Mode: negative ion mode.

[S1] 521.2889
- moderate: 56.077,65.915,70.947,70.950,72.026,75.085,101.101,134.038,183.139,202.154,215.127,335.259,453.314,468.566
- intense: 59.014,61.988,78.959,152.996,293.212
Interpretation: Unknown. Energy setting: 27.5.

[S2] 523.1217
- faint: 113.025,116.929,137.061 [C8H9O2-],164.044,178.999,361.018,523.119 [C21H28ClO13- (precursor)]
- moderate: 59.014 [C2H3O2-],61.988,71.014 [C3H3O2-],85.030 [C4H5O2-],89.024 [C3H5O3-],145.029 [C9H5O2-],179.056 [C6H11O6-],191.056 [C7H11O6-],207.103 [C12H15O3-],283.155 [C15H23O5-]
- intense: 119.050 [C8H7O-],163.040 [C9H7O3-],325.093 [C15H17O8-]
Interpretation: Composition C21H28ClO13-; not identified further. Confidence 0.99. Energy setting: 27.5.

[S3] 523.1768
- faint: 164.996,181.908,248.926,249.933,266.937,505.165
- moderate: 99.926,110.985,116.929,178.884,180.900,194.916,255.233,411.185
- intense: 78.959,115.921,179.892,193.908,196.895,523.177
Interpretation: Not annotated. Energy setting: 27.5.

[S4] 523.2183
- faint: 109.029
- moderate: 121.030 [C7H5O2-],122.037 [C7H6O2-•],147.045 [C9H7O2-],165.056 [C9H9O3-],179.071 [C10H11O3-],346.142,362.169
- intense: 361.166 [C20H25O6-]
Interpretation: Ion C26H35O11-, likely [M-H]- of C26H36O11; structure open. Confidence 1.00. Energy setting: 27.5.
Possible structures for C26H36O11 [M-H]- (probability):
COc1cc(CC(CO)C(CO)Cc2ccc(OC3OC(CO)C(O)C(O)C3O)c(OC)c2)ccc1O: 24%
Secoisolariciresinol monoglucoside, COc1cc(CC(CO)C(COC2OC(CO)C(O)C(O)C2O)Cc2ccc(O)c(OC)c2)ccc1O: 5%
other: 71%

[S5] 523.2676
- faint: 249.186
- moderate: 59.014 [C2H3O2-],78.959 [O3P-],152.996 [C3H6O5P-],195.139 [C12H19O2-],277.217,296.231
- intense: 295.228 [C18H31O3-],523.267 [C24H44O10P- (precursor)]
Interpretation: Ion C24H44O10P-, likely [M-H]- of C24H45O10P; structure open. Likely class: Glycerophospholipids. Confidence 0.99. Energy setting: 27.5.

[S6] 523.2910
- faint: 55.019,57.034,83.014 [C4H3O2-],89.024 [C3H5O3-],95.014 [C5H3O2-],99.009 [C4H3O3-],161.046 [C6H9O5-],295.227,463.270 [C26H39O7-]
- moderate: 71.014 [C3H3O2-],73.029 [C3H5O2-],85.029 [C4H5O2-],101.024 [C4H5O3-],113.025 [C5H5O3-],303.233,481.280
- intense: 59.014 [C2H3O2-],523.291 [C28H43O9- (precursor)]
Interpretation: Ion C28H43O9-, likely [M-H]- of C28H44O9; structure open. Confidence 0.98. Energy setting: 27.5.
Possible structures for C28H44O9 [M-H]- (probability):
Xylongoic acid C, CC(=O)OCC1OC(OCCC2(C)CCC3C(=CCC4C(C)(C(=O)O)CCCC34C)C2)C(O)C(O)C1O: 6%
CC(=O)OC1C(OCCC2(C)CCC3C(=CCC4C(C)(C(=O)O)CCCC34C)C2)OC(CO)C(O)C1O (in silico): 4%
other: 90%

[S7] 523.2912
- faint: 57.034 [C3H5O-],69.965,87.009 [C3H3O3-],95.014 [C5H3O2-],143.035 [C6H7O4-],301.217
- moderate: 73.030 [C3H5O2-],83.014 [C4H3O2-],85.030 [C4H5O2-],89.024 [C3H5O3-],99.009 [C4H3O3-],101.025 [C4H5O3-],113.024 [C5H5O3-],303.233 [C20H31O2-],319.228 [C20H31O3-],464.273,482.286
- intense: 59.014 [C2H3O2-],71.014 [C3H3O2-],463.270 [C26H39O7-],481.281 [C26H41O8-],523.291 [C28H43O9- (precursor)]
Interpretation: Composition C28H43O9-; not identified further. Confidence 1.00. Energy setting: 27.5.

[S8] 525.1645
- faint: 85.030 [C4H5O2-],87.009 [C3H3O3-],96.960 [HO4S-],114.056,125.024 [C6H5O3-],134.976 [C3H3O4S-],150.032,161.024 [C9H5O3-],191.056 [C7H11O6-]
- moderate: 59.014 [C2H3O2-],71.014 [C3H3O2-],79.957,94.981 [CH3O3S-],122.976 [C2H3O4S-],148.991 [C4H5O4S-],152.986 [C3H5O5S-],164.986 [C4H5O5S-],225.007 [C6H9O7S-],311.112 [C19H19O2S-]
- intense: 61.988,80.965 [HO3S-],525.164 [C21H33O13S- (precursor)]
Interpretation: Composition C21H33O13S-; not identified further. Confidence 0.99. Energy setting: 27.5.

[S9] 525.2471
- faint: 71.014 [C3H3O2-],85.030
- moderate: 59.014 [C2H3O2-],61.988,171.103 [C9H15O3-],211.134 [C12H19O3-],229.144 [C12H21O4-],328.221
- intense: 327.218 [C18H31O5-]
Interpretation: Composition C24H42ClO10-; not identified further. Confidence 0.96. Energy setting: 27.5.

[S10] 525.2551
- faint: 79.957,83.014 [C4H3O2-],87.009 [C3H3O3-],89.024 [C3H5O3-],94.981,99.009 [C4H3O3-],125.025 [C6H5O3-],161.046 [C6H9O5-],164.987,465.231,507.243
- moderate: 61.988,71.014 [C3H3O2-],73.029 [C3H5O2-],80.965,85.030 [C4H5O2-],101.024 [C4H5O3-],113.024 [C5H5O3-],225.007,333.192 [C16H29O7-]
- intense: 59.014 [C2H3O2-],525.254 [C23H41O13- (precursor)]
Interpretation: Composition C23H41O13-; not identified further. Confidence 1.00. Energy setting: 27.5.

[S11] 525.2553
- faint: 58.006,72.993,87.009 [C3H3O3-],161.046
- moderate: 61.988,73.029 [C3H5O2-],78.959,85.030 [C4H5O2-],113.025 [C5H5O3-],119.035 [C4H7O4-],191.056 [C7H11O6-]
- intense: 59.014 [C2H3O2-],71.014 [C3H3O2-],89.024 [C3H5O3-],101.024 [C4H5O3-],131.035 [C5H7O4-],149.046 [C5H9O5-]
Interpretation: Composition C23H41O13-; not identified further. Confidence 1.00. Energy setting: 27.5.

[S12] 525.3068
- faint: 73.030,99.009 [C4H3O3-],119.035 [C4H7O4-],161.045 [C6H9O5-],163.113,243.124 [C12H19O5-],317.160,481.278
- moderate: 61.988,71.014 [C3H3O2-],85.030 [C4H5O2-],89.024 [C3H5O3-],101.024 [C4H5O3-],113.024 [C5H5O3-],181.123 [C11H17O2-],207.103 [C12H15O3-],225.113 [C12H17O4-],465.286 [C26H41O7-],483.297 [C26H43O8-]
- intense: 59.014 [C2H3O2-]
Interpretation: Ion C28H45O9-, likely [M-H]- of C28H46O9; structure open. Confidence 0.92. Energy setting: 27.5.

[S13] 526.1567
- moderate: 59.014 [C2H3O2-],61.988,71.014 [C3H3O2-],72.993 [C2HO3-],85.029 [C4H5O2-],87.009 [C3H3O3-],89.024 [C3H5O3-],101.024 [C4H5O3-],113.024 [C5H5O3-],115.004 [C4H3O4-],128.050 [C9H6N-],130.066 [C9H8N-],161.045 [C6H9O5-],184.077 [C12H10NO-],364.141 [C18H22NO7-],390.119
- intense: 75.009 [C2H3O3-],116.051 [C8H6N-],135.030 [C4H7O5-],158.061 [C10H8NO-],210.056 [C13H8NO2-],408.130 [C16H24O12-•]
Interpretation: Composition C23H28NO13-; not identified further. Confidence 0.93. Energy setting: 27.5.

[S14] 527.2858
- faint: 57.034,89.024 [C3H5O3-],103.004,117.019,231.050,267.073 [C9H15O9-],509.274
- moderate: 59.014 [C2H3O2-],71.014 [C3H3O2-],72.993 [C2HO3-],75.009 [C2H3O3-],85.030 [C4H5O2-],87.009 [C3H3O3-],95.014 [C5H3O2-],99.009 [C4H3O3-],113.024 [C5H5O3-],175.025 [C6H7O6-],249.061 [C9H13O8-],278.221
- intense: 277.217 [C18H29O2-],527.286 [C27H43O10- (precursor)]
Interpretation: Composition C27H43O10-; not identified further. Confidence 0.99. Energy setting: 27.5.

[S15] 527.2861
- faint: 57.034 [C3H5O-],103.004 [C3H3O4-],117.020 [C4H5O4-],129.019,175.025 [C6H7O6-],205.072 [C8H13O6-],509.275
- moderate: 59.014 [C2H3O2-],71.014 [C3H3O2-],72.993 [C2HO3-],75.009 [C2H3O3-],85.030 [C4H5O2-],87.009 [C3H3O3-],89.024 [C3H5O3-],95.014 [C5H3O2-],99.009 [C4H3O3-],249.061 [C9H13O8-],267.072 [C9H15O9-],278.221
- intense: 113.025 [C5H5O3-],277.217 [C18H29O2-],527.287 [C27H43O10- (precursor)]
Interpretation: Ion C27H43O10-, likely [M-H]- of C27H44O10; structure open. Confidence 0.99. Energy setting: 27.5.
Possible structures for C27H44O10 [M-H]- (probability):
CCC=CCC=CCC=CCCCCCCCC(=O)OCC(O)COC1OC(C(=O)O)C(O)C(O)C1O (in silico): 15%
CCC=CCC=CCC=CCCCCCCCC(=O)OCC(CO)OC1OC(C(=O)O)C(O)C(O)C1O (in silico): 3%
other: 82%

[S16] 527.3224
- faint: 61.988,80.917,85.030 [C4H5O2-],467.300
- moderate: 71.014 [C3H3O2-],89.025,101.024 [C4H5O3-],113.024 [C5H5O3-],161.046 [C6H9O5-],291.196
- intense: 59.014 [C2H3O2-]
Interpretation: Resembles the [M+HCOO]- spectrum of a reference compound (CC1(O)CC23CCC4C(C)(C)C(OC5OC(CO)C(O)C(O)C5O)CCC4(C)C2CCC1C3, m/z 513.3069); the precursor differs by +CH2. 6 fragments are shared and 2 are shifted. So [M+HCOO]- of C27H46O7. Suggests one more CH2 (methylated form or homolog). The formula is firmer than the structure. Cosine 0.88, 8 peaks. Energy setting: 27.5.

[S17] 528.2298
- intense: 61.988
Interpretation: Unknown. Energy setting: 27.5.

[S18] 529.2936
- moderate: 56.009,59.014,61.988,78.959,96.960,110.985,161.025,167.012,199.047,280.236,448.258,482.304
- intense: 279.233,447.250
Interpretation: Unassigned. Energy setting: 27.5.

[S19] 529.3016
- faint: 131.035 [C5H7O4-],191.057 [C7H11O6-]
- moderate: 61.988,73.029 [C3H5O2-],85.029 [C4H5O2-],89.024 [C3H5O3-],99.009 [C4H3O3-],101.024 [C4H5O3-],113.025 [C5H5O3-],119.035 [C4H7O4-],149.046 [C5H9O5-],161.046 [C6H9O5-],469.281 [C25H41O8-]
- intense: 59.014 [C2H3O2-],71.014 [C3H3O2-]
Interpretation: Composition C27H45O10-; not identified further. Confidence 0.98. Energy setting: 27.5.

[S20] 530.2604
- moderate: 59.014 [C2H3O2-]
- intense: 61.988
Interpretation: Formula only (level 4): ion C25H40NO11-; adduct uncertain. Energy setting: 27.5.

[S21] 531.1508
- faint: 59.014 [C2H3O2-],67.019 [C4H3O-],71.014,111.045 [C6H7O2-],132.022,135.045 [C8H7O2-],215.056
- moderate: 85.030 [C4H5O2-],87.009 [C3H3O3-],93.035 [C6H5O-],133.030 [C8H5O2-],160.017,161.025 [C9H5O3-],173.045 [C7H9O5-],177.019 [C9H5O4-],339.087,351.072,531.151 [C26H27O12- (precursor)]
- intense: 61.988,191.056 [C7H11O6-]
Interpretation: Composition C26H27O12-; not identified further. Confidence 0.99. Energy setting: 27.5.

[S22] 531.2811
- faint: 113.025 [C5H5O3-],191.056 [C7H11O6-]
- moderate: 61.988,71.014 [C3H3O2-],78.919,89.024 [C3H5O3-],101.025 [C4H5O3-],119.035 [C4H7O4-],179.056 [C6H11O6-]
- intense: 59.014 [C2H3O2-]
Interpretation: Composition C26H43O11-; not identified further. Confidence 0.98. Energy setting: 27.5.

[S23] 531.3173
- faint: 95.014 [C5H3O2-],447.252,513.306
- moderate: 59.014 [C2H3O2-],61.988,71.014 [C3H3O2-],72.993 [C2HO3-],75.009 [C2H3O3-],85.030 [C4H5O2-],87.009 [C3H3O3-],89.024 [C3H5O3-],99.009 [C4H3O3-],175.025 [C6H7O6-],249.062 [C9H13O8-],267.072,279.233 [C18H31O2-],282.253
- intense: 113.025 [C5H5O3-],281.249 [C18H33O2-],531.317 [C27H47O10- (precursor)]
Interpretation: Composition C27H47O10-; not identified further. Confidence 0.99. Energy setting: 27.5.

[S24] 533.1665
- moderate: 59.014 [C2H3O2-],71.014 [C3H3O2-],89.024 [C3H5O3-],101.025 [C4H5O3-],239.071 [C15H11O3-],251.071 [C16H11O3-],263.071 [C17H11O3-],267.066 [C16H11O4-],279.066 [C17H11O4-],282.090 [C17H14O4-•],294.053,294.089,295.061,297.113 [C18H17O4-],309.078 [C18H13O5-],322.084,323.056 [C18H11O6-],326.079,338.080 [C19H14O6-•]
- intense: 61.988,341.103 [C19H17O6-],353.103 [C20H17O6-]
Interpretation: Composition C26H29O12-; not identified further. Likely class: 2-arylbenzofuran flavonoids. Confidence 1.00. Energy setting: 27.5.

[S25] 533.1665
- moderate: 59.014 [C2H3O2-],71.014 [C3H3O2-],89.024 [C3H5O3-],101.025 [C4H5O3-],239.071 [C15H11O3-],251.071 [C16H11O3-],263.071 [C17H11O3-],267.066 [C16H11O4-],279.066 [C17H11O4-],282.090 [C17H14O4-•],294.053,294.089,295.061,297.113 [C18H17O4-],309.078 [C18H13O5-],322.084,323.056 [C18H11O6-],326.079,338.080 [C19H14O6-•]
- intense: 61.988,341.103 [C19H17O6-],353.103 [C20H17O6-]
Interpretation: Composition C26H29O12-; not identified further. Confidence 1.00. Energy setting: 27.5.

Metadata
Study organism: Lycium chinense
MS platform: Q Exactive
Dataset: Reference metabolome of Lycium chinense, several tissues, redundant spectra removed
